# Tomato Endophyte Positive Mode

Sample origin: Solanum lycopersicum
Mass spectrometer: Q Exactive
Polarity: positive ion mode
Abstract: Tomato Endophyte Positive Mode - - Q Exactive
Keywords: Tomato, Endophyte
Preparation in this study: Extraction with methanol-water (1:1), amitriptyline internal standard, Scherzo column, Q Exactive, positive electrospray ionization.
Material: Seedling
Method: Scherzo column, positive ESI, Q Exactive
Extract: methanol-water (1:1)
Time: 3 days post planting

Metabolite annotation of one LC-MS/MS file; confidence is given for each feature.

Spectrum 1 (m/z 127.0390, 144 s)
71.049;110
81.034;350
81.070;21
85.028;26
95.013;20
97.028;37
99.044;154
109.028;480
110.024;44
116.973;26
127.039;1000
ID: The ion is C6H7O3+. Estimated probability 1.00.
Annotated peaks: 127.039 precursor | 109.028 C6H5O2+ loss of H2O | 99.044 C5H7O2+ loss of CO | 97.028 C5H5O2+ loss of CH2O | 95.013 C5H3O2+ loss of CH4O | 85.028 C4H5O2+ loss of C2H2O | 81.034 C5H5O+ loss of CH2O2 | 71.049 C4H7O+ loss of C2O2

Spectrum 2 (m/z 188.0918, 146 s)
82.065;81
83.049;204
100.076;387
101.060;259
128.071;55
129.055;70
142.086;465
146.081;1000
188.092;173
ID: The ion is C8H14NO4+. Estimated probability 1.00.
Annotated peaks: 188.092 precursor | 146.081 C6H12NO3+ loss of C2H2O | 142.086 C7H12NO2+ loss of CH2O2 | 129.055 C6H9O3+ loss of C2H5NO | 128.071 C6H10NO2+ loss of C2H4O2 | 101.060 C5H9O2+ loss of C3H5NO2 | 100.076 C5H10NO+ loss of C3H4O3 | 83.049 C5H7O+ | 82.065 C5H8N+

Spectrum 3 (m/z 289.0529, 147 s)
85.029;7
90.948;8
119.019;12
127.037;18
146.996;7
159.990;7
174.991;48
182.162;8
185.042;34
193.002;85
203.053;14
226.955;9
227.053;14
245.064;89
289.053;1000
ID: Likely formula C9H14O9 ([M+Na]+, ion C9H14NaO9+). Estimated probability 0.98.
Candidates for C9H14O9 [M+Na]+, with the chance of each: O=C(O)CC(=O)OCC1OC(O)C(O)C(O)C1O (41%) | O=CC(O)C(O)C(O)C(O)COC(=O)CC(=O)O (5%) | 3-oxo-3-(2,3,4,5,6-pentahydroxycyclohexyl)oxypropanoic acid, O=C(O)CC(=O)OC1C(O)C(O)C(O)C(O)C1O (3%) | something else (51%)
Annotated peaks: 289.053 precursor | 245.064 C8H14NaO7+ loss of CO2 | 227.053 C8H12NaO6+ loss of CH2O3 | 203.053 C6H12NaO6+ loss of C3H2O3 | 185.042 C6H10NaO5+ | 127.037 C4H8NaO3+ | 85.029 C4H5O2+

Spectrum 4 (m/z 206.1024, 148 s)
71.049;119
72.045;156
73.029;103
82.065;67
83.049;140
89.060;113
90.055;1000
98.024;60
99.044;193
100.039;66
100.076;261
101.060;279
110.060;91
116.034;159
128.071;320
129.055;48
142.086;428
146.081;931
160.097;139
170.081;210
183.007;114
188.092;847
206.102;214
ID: Likely formula C8H15NO5 ([M+H]+, ion C8H16NO5+). Estimated probability 0.99.
Candidates for C8H15NO5 [M+H]+, with the chance of each: 3-[(2,3-dihydroxy-3-methylbutanoyl)amino]propanoic acid, CC(C)(O)C(O)C(=O)NCCC(=O)O (36%) | something else (64%)
Annotated peaks: 206.102 precursor | 188.092 C8H14NO4+ loss of H2O | 170.081 C8H12NO3+ loss of 2 H2O | 160.097 C7H14NO3+ loss of CH2O2 | 146.081 C6H12NO3+ loss of C2H4O2 | 142.086 C7H12NO2+ loss of CH2O2 + H2O | 129.055 C6H9O3+ loss of C2H7NO2 | 128.071 C6H10NO2+ loss of C2H6O3 | 116.034 C4H6NO3+ loss of C4H10O2 | 110.060 C6H8NO+ loss of C2H8O4 | 101.060 C5H9O2+ | 100.076 C5H10NO+ | 100.039 C4H6NO2+ | 99.044 C5H7O2+ | 98.024 C4H4NO2+ | 90.055 C3H8NO2+ | 89.060 C4H9O2+ | 83.049 C5H7O+ | 82.065 C5H8N+ | 73.029 C3H5O2+ | 72.045 C3H6NO+ | 71.049 C4H7O+

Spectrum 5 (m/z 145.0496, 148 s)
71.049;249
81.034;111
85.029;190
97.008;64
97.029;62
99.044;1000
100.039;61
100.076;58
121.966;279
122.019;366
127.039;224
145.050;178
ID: The ion is C6H9O4+. Estimated probability 1.00.
Annotated peaks: 145.050 precursor | 127.039 C6H7O3+ loss of H2O | 99.044 C5H7O2+ loss of CH2O2 | 97.029 C5H5O2+ loss of CH4O2 | 85.029 C4H5O2+ loss of C2H4O2 | 81.034 C5H5O+ loss of CH2O2 + H2O | 71.049 C4H7O+ loss of C2H2O3

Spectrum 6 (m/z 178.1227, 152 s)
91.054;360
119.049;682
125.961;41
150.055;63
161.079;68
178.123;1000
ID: The ion is C11H16NO+. Estimated probability 1.00.
Candidates for C11H16NO [M]+, with the chance of each: [(E)-2-(4-hydroxyphenyl)ethenyl]-trimethylazanium, C[N+](C)(C)C=Cc1ccc(O)cc1 (12%) | trimethyl(phenacyl)azanium, C[N+](C)(C)CC(=O)c1ccccc1 (10%) | trimethyl-(4-methylbenzoyl)azanium, Cc1ccc(C(=O)[N+](C)(C)C)cc1 (6%) | (2-formylphenyl)methyl-trimethylazanium, C[N+](C)(C)Cc1ccccc1C=O (5%) | something else (67%)
Annotated peaks: 178.123 precursor | 119.049 C8H7O+ loss of C3H9N | 91.054 C7H7+ loss of C4H9NO

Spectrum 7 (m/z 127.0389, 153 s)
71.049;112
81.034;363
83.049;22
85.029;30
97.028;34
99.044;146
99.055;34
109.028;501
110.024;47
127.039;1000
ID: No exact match. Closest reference: 2,5-Dimethylfuran-3(2H)-one, CC1=CC(=O)C(C)O1 ([M+H]+ 113.0597), shifted by +13.9793 (+O -H2). Ion C6H7O3+, neutral C6H6O3. The scaffold is a hypothesis.
Annotated peaks: 127.039 precursor | 109.028 C6H5O2+ loss of H2O | 99.044 C5H7O2+ loss of CO | 85.029 C4H5O2+ loss of C2H2O | 81.034 C5H5O+ loss of CH2O2 | 71.049 C4H7O+ loss of C2O2

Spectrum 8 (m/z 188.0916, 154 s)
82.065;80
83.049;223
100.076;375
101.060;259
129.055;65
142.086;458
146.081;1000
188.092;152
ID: The ion is C8H14NO4+. Estimated probability 1.00.
Annotated peaks: 188.092 precursor | 146.081 C6H12NO3+ loss of C2H2O | 142.086 C7H12NO2+ loss of CH2O2 | 129.055 C6H9O3+ loss of C2H5NO | 101.060 C5H9O2+ loss of C3H5NO2 | 100.076 C5H10NO+ loss of C3H4O3 | 83.049 C5H7O+ | 82.065 C5H8N+

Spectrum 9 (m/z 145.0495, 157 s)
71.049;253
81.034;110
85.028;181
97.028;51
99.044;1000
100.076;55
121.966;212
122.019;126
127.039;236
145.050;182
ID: The ion is C6H9O4+. Estimated probability 1.00.
Annotated peaks: 145.050 precursor | 127.039 C6H7O3+ loss of H2O | 99.044 C5H7O2+ loss of CH2O2 | 97.028 C5H5O2+ loss of CH4O2 | 85.028 C4H5O2+ loss of C2H4O2 | 81.034 C5H5O+ loss of CH2O2 + H2O | 71.049 C4H7O+ loss of C2H2O3

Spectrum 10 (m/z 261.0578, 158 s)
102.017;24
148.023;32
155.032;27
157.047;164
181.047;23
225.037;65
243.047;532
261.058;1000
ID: Likely formula C8H14O8 ([M+Na]+, ion C8H14NaO8+). Estimated probability 0.97.
Candidates for C8H14O8 [M+Na]+, with the chance of each: 3-Deoxy-manno-oct-2-ulosonic acid, O=C(O)C1(O)CC(O)C(O)C(C(O)CO)O1 (29%) | O=C(O)C1(O)CC(O)C(C(O)C(O)CO)O1 (4%) | CC(O)C(O)C(O)C(O)C(O)C(=O)C(=O)O (in silico) (3%) | something else (64%)
Annotated peaks: 261.058 precursor | 243.047 C8H12NaO7+ loss of H2O | 181.047 C7H10NaO4+ loss of CH4O4 | 157.047 C5H10NaO4+ | 155.032 C5H8NaO4+

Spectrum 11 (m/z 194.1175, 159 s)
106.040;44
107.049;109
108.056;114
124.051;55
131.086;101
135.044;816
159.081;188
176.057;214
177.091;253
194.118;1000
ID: The ion is C11H16NO2+. Estimated probability 0.99.
Annotated peaks: 194.118 precursor | 177.091 C11H13O2+ loss of NH3 | 159.081 C11H11O+ loss of H2O + NH3 | 135.044 C8H7O2+ loss of C3H9N | 131.086 C10H11+ loss of CH5NO2 | 107.049 C7H7O+ loss of C4H9NO

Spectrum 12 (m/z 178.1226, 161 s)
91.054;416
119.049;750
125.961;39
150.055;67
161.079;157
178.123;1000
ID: The ion is C11H16NO+. Estimated probability 1.00.
Candidates for C11H16NO [M]+, with the chance of each: [(E)-2-(4-hydroxyphenyl)ethenyl]-trimethylazanium, C[N+](C)(C)C=Cc1ccc(O)cc1 (12%) | trimethyl(phenacyl)azanium, C[N+](C)(C)CC(=O)c1ccccc1 (10%) | trimethyl-(4-methylbenzoyl)azanium, Cc1ccc(C(=O)[N+](C)(C)C)cc1 (6%) | (2-formylphenyl)methyl-trimethylazanium, C[N+](C)(C)Cc1ccccc1C=O (5%) | something else (67%)
Annotated peaks: 178.123 precursor | 119.049 C8H7O+ loss of C3H9N | 91.054 C7H7+ loss of C4H9NO
